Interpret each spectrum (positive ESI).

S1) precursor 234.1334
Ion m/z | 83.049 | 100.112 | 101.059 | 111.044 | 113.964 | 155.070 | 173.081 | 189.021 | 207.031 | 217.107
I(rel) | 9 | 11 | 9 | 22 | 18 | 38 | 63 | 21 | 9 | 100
label | C5H7O+ | - | C5H9O2+ | C6H7O2+ | - | C8H11O3+ loss of C2H9NO2 | C8H13O4+ loss of C2H7NO | - | - | C10H17O5+ loss of NH3
-> Composition C10H20NO5+; not identified further. RT = 8.6 min

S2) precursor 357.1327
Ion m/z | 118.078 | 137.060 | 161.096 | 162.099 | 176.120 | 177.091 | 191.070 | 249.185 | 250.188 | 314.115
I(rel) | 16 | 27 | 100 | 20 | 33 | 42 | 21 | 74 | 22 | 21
label | - | C8H9O2+ | C11H13O+ | - | - | C11H13O2+ | C11H11O3+ | - | - | -
-> Composition C20H21O6+; not identified further. RT = 9.1 min.
Candidates, with the chance of each: Pluviatilol, COc1cc(C2OCC3C(c4ccc5c(c4)OCO5)OCC23)ccc1O as [M+H]+: 8%; 6-hydroxypinoresinol, COc1cc(C2OCC3C2COC3(O)c2ccc(O)c(OC)c2)ccc1O as [M+H-H2O]+: 4%; Balanophonin, COc1cc(C2Oc3c(OC)cc(C=CC=O)cc3C2CO)ccc1O as [M+H]+: 4%; something else: 84%

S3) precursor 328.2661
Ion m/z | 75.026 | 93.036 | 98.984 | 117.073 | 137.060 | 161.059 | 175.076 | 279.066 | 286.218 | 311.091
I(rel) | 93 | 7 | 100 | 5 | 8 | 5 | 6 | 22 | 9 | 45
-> Unknown. RT = 8.7 min

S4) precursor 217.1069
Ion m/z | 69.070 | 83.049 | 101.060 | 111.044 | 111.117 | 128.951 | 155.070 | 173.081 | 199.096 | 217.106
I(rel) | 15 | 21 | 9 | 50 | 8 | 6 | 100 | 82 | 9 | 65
label | C5H9+ | C5H7O+ | C5H9O2+ | C6H7O2+ | C8H15+ | - | C8H11O3+ loss of C2H6O2 | C8H13O4+ loss of C2H4O | C10H15O4+ loss of H2O | precursor
-> Composition C10H17O5+; not identified further. RT = 8.6 min

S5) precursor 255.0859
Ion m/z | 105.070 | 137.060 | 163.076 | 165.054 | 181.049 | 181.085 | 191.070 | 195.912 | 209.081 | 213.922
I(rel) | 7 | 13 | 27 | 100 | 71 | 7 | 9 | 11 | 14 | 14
label | C8H9+ | C8H9O2+ | C10H11O2+ loss of C2H4O4 | C9H9O3+ loss of C3H6O3 | C9H9O4+ loss of C3H6O2 | C10H13O3+ loss of C2H2O3 | C11H11O3+ loss of CH2O2 + H2O | - | C11H13O4+ loss of CH2O2 | -
-> C12H15O6+; most likely C12H14O6 as [M+H]+. No structure assigned. RT = 8.8 min

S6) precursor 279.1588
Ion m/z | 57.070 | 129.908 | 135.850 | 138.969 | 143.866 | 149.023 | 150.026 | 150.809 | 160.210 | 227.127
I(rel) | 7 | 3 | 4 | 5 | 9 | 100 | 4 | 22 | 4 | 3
label | C4H9+ | - | - | - | - | C8H5O3+ | - | - | - | -
-> C16H23O4+; most likely C16H22O4 as [M+H]+. No structure assigned. RT = 9.0 min.
Candidates for C16H22O4 [M+H]+, with the chance of each: Dibutyl phthalate, CCCCOC(=O)c1ccccc1C(=O)OCCCC: 30%; Diisobutyl phthalate, CC(C)COC(=O)c1ccccc1C(=O)OCC(C)C: 7%; MEHP, CCCCC(CC)COC(=O)c1ccccc1C(=O)O: 3%; something else: 60%

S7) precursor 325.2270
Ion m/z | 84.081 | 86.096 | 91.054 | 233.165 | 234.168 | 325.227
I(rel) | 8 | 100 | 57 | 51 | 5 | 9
label | C5H10N+ | C5H12N+ | C7H7+ benzyl/tropylium | C14H21N2O+ loss of C7H8 | - | precursor
-> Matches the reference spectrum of Denatonium. Formula C21H29N2O, ion [M]+, structure CC[N+](CC)(CC(=O)Nc1c(C)cccc1C)Cc1ccccc1. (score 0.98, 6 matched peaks). RT = 9.0 min

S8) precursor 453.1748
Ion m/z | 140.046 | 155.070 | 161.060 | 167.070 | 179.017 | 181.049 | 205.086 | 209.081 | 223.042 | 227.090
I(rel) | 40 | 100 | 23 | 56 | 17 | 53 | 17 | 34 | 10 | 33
label | - | C8H11O3+ | C10H9O2+ | C9H11O3+ | - | C9H9O4+ | C12H13O3+ | C11H13O4+ | - | C11H15O5+
-> Composition C22H29O10+; not identified further. Class: Organooxygen compounds. RT = 8.6 min

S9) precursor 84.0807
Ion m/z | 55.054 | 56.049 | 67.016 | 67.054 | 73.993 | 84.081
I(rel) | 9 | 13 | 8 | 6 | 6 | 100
label | C4H7+ loss of CH3N | C3H6N+ loss of C2H4 | - | C5H7+ loss of NH3 | - | precursor
-> C5H10N+; most likely C5H9N as [M+H]+. No structure assigned. RT = 8.7 min.
Candidates for C5H9N [M+H]+, with the chance of each: 2-methyl-5-azabicyclo[2.1.0]pentane, CC1CC2NC12: 28%; 2-methyl-1-azabicyclo[1.1.1]pentane, CC1C2CN1C2: 14%; (2-methylcyclopropyl)methanimine, CC1CC1C=N: 13%; 1,2,3,6-Tetrahydropyridine, C1=CCNCC1: 8%; something else: 37%

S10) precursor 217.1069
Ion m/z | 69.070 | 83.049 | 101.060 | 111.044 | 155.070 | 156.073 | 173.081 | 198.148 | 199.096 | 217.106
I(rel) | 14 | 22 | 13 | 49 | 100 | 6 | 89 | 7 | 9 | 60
label | C5H9+ | C5H7O+ | C5H9O2+ | C6H7O2+ | C8H11O3+ loss of C2H6O2 | - | C8H13O4+ loss of C2H4O | - | C10H15O4+ loss of H2O | precursor
-> Composition C10H17O5+; not identified further. RT = 9.2 min

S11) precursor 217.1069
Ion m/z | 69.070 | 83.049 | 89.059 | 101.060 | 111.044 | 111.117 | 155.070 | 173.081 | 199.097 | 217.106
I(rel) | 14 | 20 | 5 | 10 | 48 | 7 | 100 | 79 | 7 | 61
label | C5H9+ | C5H7O+ | C4H9O2+ | C5H9O2+ | C6H7O2+ | C8H15+ | C8H11O3+ loss of C2H6O2 | C8H13O4+ loss of C2H4O | C10H15O4+ loss of H2O | precursor
-> Composition C10H17O5+; not identified further. RT = 8.8 min

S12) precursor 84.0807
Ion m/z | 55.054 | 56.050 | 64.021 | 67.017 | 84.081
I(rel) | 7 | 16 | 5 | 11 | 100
label | C4H7+ loss of CH3N | C3H6N+ loss of C2H4 | - | - | precursor
-> C5H10N+; most likely C5H9N as [M+H]+. No structure assigned. RT = 8.4 min.
Candidates for C5H9N [M+H]+, with the chance of each: Pentanenitrile, CCCCC#N: 18%; 2-methyl-1-azabicyclo[1.1.1]pentane, CC1C2CN1C2: 16%; 1-cyclopropylaziridine, C1CC1N1CC1: 11%; something else: 55%

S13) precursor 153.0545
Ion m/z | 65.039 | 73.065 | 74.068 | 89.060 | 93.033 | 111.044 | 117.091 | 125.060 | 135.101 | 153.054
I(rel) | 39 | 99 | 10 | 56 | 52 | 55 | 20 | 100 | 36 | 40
label | C5H5+ loss of C3H4O3 | - | - | - | C6H5O+ loss of C2H4O2 | C6H7O2+ loss of C2H2O | - | C7H9O2+ loss of CO | - | precursor
-> Composition C8H9O3+; not identified further. RT = 8.7 min

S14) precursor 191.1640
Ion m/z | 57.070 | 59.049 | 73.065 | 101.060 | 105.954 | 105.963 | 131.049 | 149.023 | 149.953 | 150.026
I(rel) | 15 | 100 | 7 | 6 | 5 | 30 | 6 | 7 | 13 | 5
label | C4H9+ | C3H7O+ | C4H9O+ | C5H9O2+ loss of C5H14O | - | - | - | - | - | -
-> C10H23O3+; most likely C10H22O3 as [M+H]+. No structure assigned. RT = 9.0 min.
Candidates for C10H22O3 [M+H]+, with the chance of each: 1-(1-butoxypropan-2-yloxy)propan-2-ol, CCCCOCC(C)OCC(C)O: 20%; 2-(2-butoxypropoxy)propan-1-ol, CCCCOC(C)COC(C)CO: 4%; something else: 76%

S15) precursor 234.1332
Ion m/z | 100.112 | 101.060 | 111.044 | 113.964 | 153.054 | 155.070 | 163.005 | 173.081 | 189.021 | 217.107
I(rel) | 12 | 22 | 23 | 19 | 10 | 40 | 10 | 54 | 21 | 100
label | - | C5H9O2+ | C6H7O2+ | - | C8H9O3+ loss of C2H11NO2 | C8H11O3+ loss of C2H9NO2 | - | C8H13O4+ loss of C2H7NO | - | C10H17O5+ loss of NH3
-> Composition C10H20NO5+; not identified further. RT = 8.3 min

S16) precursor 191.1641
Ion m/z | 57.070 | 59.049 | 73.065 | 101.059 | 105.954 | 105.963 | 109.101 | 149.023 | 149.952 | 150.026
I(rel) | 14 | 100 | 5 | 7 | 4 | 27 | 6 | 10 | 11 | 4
label | C4H9+ | C3H7O+ | C4H9O+ | C5H9O2+ loss of C5H14O | - | - | C8H13+ loss of C2H10O3 | - | - | -
-> C10H23O3+; most likely C10H22O3 as [M+H]+. No structure assigned. RT = 9.1 min.
Candidates for C10H22O3 [M+H]+, with the chance of each: 1-(1-butoxypropan-2-yloxy)propan-2-ol, CCCCOCC(C)OCC(C)O: 20%; 2-(2-butoxypropoxy)propan-1-ol, CCCCOC(C)COC(C)CO: 4%; something else: 76%

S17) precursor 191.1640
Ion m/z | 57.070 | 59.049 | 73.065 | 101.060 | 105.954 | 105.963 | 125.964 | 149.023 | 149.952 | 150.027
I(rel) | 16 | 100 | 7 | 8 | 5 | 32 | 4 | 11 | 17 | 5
label | C4H9+ | C3H7O+ | C4H9O+ | C5H9O2+ loss of C5H14O | - | - | - | - | - | -
-> C10H23O3+; most likely C10H22O3 as [M+H]+. No structure assigned. RT = 8.8 min.
Candidates for C10H22O3 [M+H]+, with the chance of each: 1-(1-butoxypropan-2-yloxy)propan-2-ol, CCCCOCC(C)OCC(C)O: 20%; 2-(2-butoxypropoxy)propan-1-ol, CCCCOC(C)COC(C)CO: 4%; something else: 76%

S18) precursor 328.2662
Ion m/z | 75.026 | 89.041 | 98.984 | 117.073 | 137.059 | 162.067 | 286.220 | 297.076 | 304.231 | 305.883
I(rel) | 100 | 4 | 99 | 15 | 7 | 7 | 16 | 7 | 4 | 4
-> No annotation. RT = 8.5 min

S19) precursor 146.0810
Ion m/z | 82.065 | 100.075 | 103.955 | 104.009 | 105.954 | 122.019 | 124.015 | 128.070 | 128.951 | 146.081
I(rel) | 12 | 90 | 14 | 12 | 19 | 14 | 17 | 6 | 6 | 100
label | C5H8N+ loss of CH2O2 + H2O | C5H10NO+ loss of CH2O2 | - | - | - | - | - | C6H10NO2+ loss of H2O | - | precursor
-> C6H12NO3+; most likely C6H11NO3 as [M+H]+. No structure assigned. RT = 8.8 min.
Candidates for C6H11NO3 [M+H]+, with the chance of each: CN1CC(O)CC1C(=O)O: 5%; O=C(O)C1CCC(O)CN1: 5%; O=C(O)C1CC(O)CCN1: 3%; something else: 87%

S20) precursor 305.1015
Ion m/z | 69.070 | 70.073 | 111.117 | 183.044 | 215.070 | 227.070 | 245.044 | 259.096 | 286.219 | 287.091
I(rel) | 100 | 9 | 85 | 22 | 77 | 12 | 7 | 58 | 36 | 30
label | C5H9+ | - | - | C12H7O2+ | C13H11O3+ loss of C3H6O3 | C14H11O3+ loss of C2H6O3 | C13H9O5+ loss of C3H8O | C15H15O4+ loss of CH2O2 | - | C16H15O5+ loss of H2O
-> C16H17O6+; most likely C16H16O6 as [M+H]+. No structure assigned. RT = 9.1 min

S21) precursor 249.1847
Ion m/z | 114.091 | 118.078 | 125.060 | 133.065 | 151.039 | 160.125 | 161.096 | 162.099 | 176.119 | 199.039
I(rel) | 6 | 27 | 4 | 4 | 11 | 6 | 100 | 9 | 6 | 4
label | - | - | - | C9H9O+ | - | - | C11H13O+ loss of C5H12O | - | - | -
-> Composition C16H25O2+; not identified further. Possibly formed in the source. RT = 8.5 min

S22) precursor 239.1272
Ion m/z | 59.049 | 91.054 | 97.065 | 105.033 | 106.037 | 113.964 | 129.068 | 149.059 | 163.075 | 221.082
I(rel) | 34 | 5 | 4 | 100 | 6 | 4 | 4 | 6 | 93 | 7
label | C3H7O+ | C7H7+ | C6H9O+ | C7H5O+ | - | - | C10H9+ | C9H9O2+ loss of C4H10O2 | C10H11O2+ loss of C3H8O2 | -
-> C13H19O4+; most likely C13H18O4 as [M+H]+. No structure assigned. RT = 8.9 min.
Candidates for C13H18O4 [M+H]+, with the chance of each: 2-[2-(2-methoxyethoxy)ethoxy]-1-phenylethanone, COCCOCCOCC(=O)c1ccccc1: 14%; 1-(2-hydroxypropoxy)propan-2-yl benzoate, CC(O)COCC(C)OC(=O)c1ccccc1: 9%; something else: 77%

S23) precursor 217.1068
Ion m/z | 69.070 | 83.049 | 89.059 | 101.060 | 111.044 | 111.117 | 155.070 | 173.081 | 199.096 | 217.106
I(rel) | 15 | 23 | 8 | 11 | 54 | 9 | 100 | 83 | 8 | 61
label | C5H9+ | C5H7O+ | C4H9O2+ | C5H9O2+ | C6H7O2+ | C8H15+ | C8H11O3+ loss of C2H6O2 | C8H13O4+ loss of C2H4O | C10H15O4+ loss of H2O | precursor
-> Composition C10H17O5+; not identified further. RT = 9.0 min

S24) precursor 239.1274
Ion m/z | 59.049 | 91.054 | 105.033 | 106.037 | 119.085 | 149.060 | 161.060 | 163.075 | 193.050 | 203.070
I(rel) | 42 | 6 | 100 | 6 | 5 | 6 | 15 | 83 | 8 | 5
label | C3H7O+ | C7H7+ | C7H5O+ | - | C9H11+ | C9H9O2+ loss of C4H10O2 | C10H9O2+ loss of C3H10O2 | C10H11O2+ loss of C3H8O2 | - | -
-> C13H19O4+; most likely C13H18O4 as [M+H]+. No structure assigned. RT = 8.5 min.
Candidates for C13H18O4 [M+H]+, with the chance of each: 2-[2-(2-methoxyethoxy)ethoxy]-1-phenylethanone, COCCOCCOCC(=O)c1ccccc1: 14%; 1-(2-hydroxypropoxy)propan-2-yl benzoate, CC(O)COCC(C)OC(=O)c1ccccc1: 9%; something else: 77%

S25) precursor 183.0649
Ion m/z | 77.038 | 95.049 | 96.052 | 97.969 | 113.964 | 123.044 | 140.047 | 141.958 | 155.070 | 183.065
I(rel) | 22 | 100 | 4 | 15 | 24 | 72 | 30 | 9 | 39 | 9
label | C6H5+ phenyl | C6H7O+ loss of C3H4O3 | - | - | - | C7H7O2+ loss of C2H4O2 | - | - | C8H11O3+ loss of CO | precursor
-> Syringaldehyde, C9H10O4, [M+H]+, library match (level 2). SMILES COc1cc(C=O)cc(OC)c1O. RT = 8.5 min

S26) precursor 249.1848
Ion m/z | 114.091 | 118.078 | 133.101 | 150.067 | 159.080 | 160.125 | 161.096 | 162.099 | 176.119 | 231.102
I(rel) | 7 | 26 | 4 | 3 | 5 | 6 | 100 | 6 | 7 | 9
label | - | - | C10H13+ | - | - | - | C11H13O+ loss of C5H12O | - | - | -
-> Composition C16H25O2+; not identified further. Possibly formed in the source. RT = 8.8 min

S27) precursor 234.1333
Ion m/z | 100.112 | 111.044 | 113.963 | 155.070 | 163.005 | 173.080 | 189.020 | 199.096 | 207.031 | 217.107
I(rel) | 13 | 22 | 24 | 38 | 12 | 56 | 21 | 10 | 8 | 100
label | - | C6H7O2+ | - | C8H11O3+ loss of C2H9NO2 | - | C8H13O4+ loss of C2H7NO | - | C10H15O4+ loss of H2O + NH3 | - | C10H17O5+ loss of NH3
-> Composition C10H20NO5+; not identified further. RT = 8.2 min

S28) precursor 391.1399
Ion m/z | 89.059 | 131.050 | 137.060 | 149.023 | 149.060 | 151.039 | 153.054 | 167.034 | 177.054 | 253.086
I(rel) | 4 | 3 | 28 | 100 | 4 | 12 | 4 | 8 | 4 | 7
label | C4H9O2+ | - | C8H9O2+ | C8H5O3+ | C9H9O2+ | C8H7O3+ | - | C8H7O4+ | - | C16H13O3+
-> C20H23O8+; most likely C20H22O8 as [M+H]+. No structure assigned. RT = 9.0 min

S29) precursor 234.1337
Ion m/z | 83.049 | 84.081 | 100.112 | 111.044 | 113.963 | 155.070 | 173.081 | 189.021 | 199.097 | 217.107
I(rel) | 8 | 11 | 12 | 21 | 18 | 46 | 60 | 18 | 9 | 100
label | C5H7O+ | - | - | C6H7O2+ | - | C8H11O3+ loss of C2H9NO2 | C8H13O4+ loss of C2H7NO | - | C10H15O4+ loss of H2O + NH3 | C10H17O5+ loss of NH3
-> Composition C10H20NO5+; not identified further. RT = 8.8 min

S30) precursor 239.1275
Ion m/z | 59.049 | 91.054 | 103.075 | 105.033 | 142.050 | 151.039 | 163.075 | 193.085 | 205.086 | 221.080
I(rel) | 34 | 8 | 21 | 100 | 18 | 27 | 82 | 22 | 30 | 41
label | C3H7O+ | C7H7+ | C5H11O2+ | C7H5O+ | - | C8H7O3+ loss of C5H12O | C10H11O2+ loss of C3H8O2 | C11H13O3+ loss of C2H6O | C12H13O3+ loss of CH6O | -
-> C13H19O4+; most likely C13H18O4 as [M+H]+. No structure assigned. RT = 9.1 min.
Candidates for C13H18O4 [M+H]+, with the chance of each: 2-[2-(2-methoxyethoxy)ethoxy]-1-phenylethanone, COCCOCCOCC(=O)c1ccccc1: 14%; 1-(2-hydroxypropoxy)propan-2-yl benzoate, CC(O)COCC(C)OC(=O)c1ccccc1: 9%; something else: 77%

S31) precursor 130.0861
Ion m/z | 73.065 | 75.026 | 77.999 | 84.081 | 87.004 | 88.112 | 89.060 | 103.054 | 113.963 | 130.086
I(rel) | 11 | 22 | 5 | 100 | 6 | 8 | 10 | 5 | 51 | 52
label | C4H9O+ loss of C2H3NO | - | - | C5H10N+ loss of CH2O2 | - | - | C4H9O2+ loss of C2H3N | - | - | precursor
-> C6H12NO2+; most likely C6H11NO2 as [M+H]+. No structure assigned. RT = 8.5 min.
Candidates for C6H11NO2 [M+H]+, with the chance of each: Pipecolic acid, O=C(O)C1CCCCN1: 11%; cycloleucine, NC1(C(=O)O)CCCC1: 4%; something else: 85%

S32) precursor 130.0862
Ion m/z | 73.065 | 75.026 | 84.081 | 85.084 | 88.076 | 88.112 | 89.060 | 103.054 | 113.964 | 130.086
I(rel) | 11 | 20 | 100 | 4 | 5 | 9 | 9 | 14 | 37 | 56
label | C4H9O+ loss of C2H3NO | - | C5H10N+ loss of CH2O2 | - | C4H10NO+ loss of C2H2O | - | C4H9O2+ loss of C2H3N | - | - | precursor
-> C6H12NO2+; most likely C6H11NO2 as [M+H]+. No structure assigned. RT = 8.3 min.
Candidates for C6H11NO2 [M+H]+, with the chance of each: Pipecolic acid, O=C(O)C1CCCCN1: 11%; cycloleucine, NC1(C(=O)O)CCCC1: 4%; something else: 85%

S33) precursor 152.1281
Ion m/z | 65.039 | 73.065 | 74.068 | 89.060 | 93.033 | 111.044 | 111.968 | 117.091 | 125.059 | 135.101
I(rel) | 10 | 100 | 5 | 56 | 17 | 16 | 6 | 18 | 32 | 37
label | C5H5+ loss of CH13NO3 | C4H9O+ loss of C2H9NO2 | - | C4H9O2+ loss of C2H9NO | - | - | - | C6H13O2+ loss of H2O + NH3 | - | C6H15O3+ loss of NH3
-> C6H18NO3+; most likely C6H14O3 as [M+NH4]+. No structure assigned. RT = 8.8 min.
Candidates for C6H14O3 [M+NH4]+, with the chance of each: 2-(2-Ethoxyethoxy)ethanol, CCOCCOCCO: 63%; something else: 37%

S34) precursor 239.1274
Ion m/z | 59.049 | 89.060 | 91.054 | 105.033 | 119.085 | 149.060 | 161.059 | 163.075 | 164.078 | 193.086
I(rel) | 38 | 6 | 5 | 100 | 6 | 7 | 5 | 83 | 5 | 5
label | C3H7O+ | C4H9O2+ | C7H7+ | C7H5O+ | C9H11+ | C9H9O2+ loss of C4H10O2 | C10H9O2+ loss of C3H10O2 | C10H11O2+ loss of C3H8O2 | - | C11H13O3+ loss of C2H6O
-> C13H19O4+; most likely C13H18O4 as [M+H]+. No structure assigned. RT = 8.7 min.
Candidates for C13H18O4 [M+H]+, with the chance of each: 2-[2-(2-methoxyethoxy)ethoxy]-1-phenylethanone, COCCOCCOCC(=O)c1ccccc1: 14%; 1-(2-hydroxypropoxy)propan-2-yl benzoate, CC(O)COCC(C)OC(=O)c1ccccc1: 9%; something else: 77%

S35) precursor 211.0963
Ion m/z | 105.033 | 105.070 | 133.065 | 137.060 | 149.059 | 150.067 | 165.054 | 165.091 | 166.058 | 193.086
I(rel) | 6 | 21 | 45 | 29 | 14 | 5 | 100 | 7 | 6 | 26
label | C7H5O+ | C8H9+ | C9H9O+ loss of C2H6O3 | C8H9O2+ loss of C3H6O2 | C9H9O2+ loss of C2H6O2 | - | C9H9O3+ loss of C2H6O | C10H13O2+ loss of CH2O2 | - | C11H13O3+ loss of H2O
-> C11H15O4+; most likely C11H14O4 as [M+H]+. No structure assigned. RT = 9.1 min

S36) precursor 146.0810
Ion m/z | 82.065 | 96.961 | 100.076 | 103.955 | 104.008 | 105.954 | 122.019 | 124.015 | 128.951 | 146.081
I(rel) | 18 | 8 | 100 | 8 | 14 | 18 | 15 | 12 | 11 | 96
label | C5H8N+ loss of CH2O2 + H2O | - | C5H10NO+ loss of CH2O2 | - | - | - | - | - | - | precursor
-> C6H12NO3+; most likely C6H11NO3 as [M+H]+. No structure assigned. RT = 8.7 min.
Candidates for C6H11NO3 [M+H]+, with the chance of each: CN1CC(O)CC1C(=O)O: 5%; O=C(O)C1CCC(O)CN1: 5%; O=C(O)C1CC(O)CCN1: 3%; something else: 87%

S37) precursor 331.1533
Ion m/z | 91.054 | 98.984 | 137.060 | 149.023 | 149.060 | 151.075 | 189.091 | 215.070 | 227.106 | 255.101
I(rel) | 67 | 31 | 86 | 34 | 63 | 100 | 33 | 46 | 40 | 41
label | C7H7+ | - | C8H9O2+ | C8H5O3+ | C9H9O2+ | C9H11O2+ | C12H13O2+ | C13H11O3+ | C15H15O2+ | C16H15O3+ loss of C3H8O2
-> C19H23O5+; most likely C19H22O5 as [M+H]+. No structure assigned. RT = 8.8 min

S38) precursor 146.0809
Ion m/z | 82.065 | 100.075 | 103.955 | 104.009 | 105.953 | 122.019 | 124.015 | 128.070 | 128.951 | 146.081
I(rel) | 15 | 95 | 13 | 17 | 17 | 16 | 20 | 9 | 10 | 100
label | C5H8N+ loss of CH2O2 + H2O | C5H10NO+ loss of CH2O2 | - | - | - | - | - | C6H10NO2+ loss of H2O | - | precursor
-> C6H12NO3+; most likely C6H11NO3 as [M+H]+. No structure assigned. RT = 8.5 min.
Candidates for C6H11NO3 [M+H]+, with the chance of each: CN1CC(O)CC1C(=O)O: 5%; O=C(O)C1CCC(O)CN1: 5%; O=C(O)C1CC(O)CCN1: 3%; something else: 87%

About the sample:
The study covers: Bacteria, Fungi
Mass spectrometer: Q Exactive Plus
This injection: method: reverse phase LC-MS/MS, Q Exactive Plus; extract: 50% methanol soak; material: wood shavings extract
Dataset: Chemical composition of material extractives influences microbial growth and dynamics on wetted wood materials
